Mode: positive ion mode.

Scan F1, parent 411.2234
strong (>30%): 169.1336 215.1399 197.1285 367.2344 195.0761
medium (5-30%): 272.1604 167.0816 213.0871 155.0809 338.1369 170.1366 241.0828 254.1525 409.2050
Ion formula C24H31N2O4+; adduct and structure open. Possibly formed in the source. (p = 0.91). Retention time: 3.7 min.

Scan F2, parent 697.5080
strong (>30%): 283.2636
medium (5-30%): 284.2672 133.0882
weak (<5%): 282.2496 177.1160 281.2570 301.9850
Ion formula C36H73O12+; adduct and structure open. This ion alone may not settle the call. (p = 0.95). Retention time: 8.5 min.

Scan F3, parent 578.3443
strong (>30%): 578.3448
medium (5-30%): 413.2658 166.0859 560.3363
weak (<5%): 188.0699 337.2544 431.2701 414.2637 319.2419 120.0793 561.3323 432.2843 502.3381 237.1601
Fragment formulas: 560.3363 C33H47NNaO5+, 166.0859 C9H12NO2+. Ion formula C33H49NNaO6+; adduct and structure open. (p = 0.99). Retention time: 5.6 min.

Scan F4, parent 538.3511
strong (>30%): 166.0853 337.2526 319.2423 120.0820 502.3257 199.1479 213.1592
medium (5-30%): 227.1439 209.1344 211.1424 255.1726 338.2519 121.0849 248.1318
Main product ions: 337.2526 C24H33O+, 166.0853 C9H12NO2+. Ion formula C33H48NO5+; adduct and structure open. (p = 1.00). Retention time: 5.6 min.

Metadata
Acquired on: maXis
Sample metadata: treatment: Phenalanocholic acid; time: 1 h; setting: bioreactor
Dataset: Bile Acid Bioreactor Samples
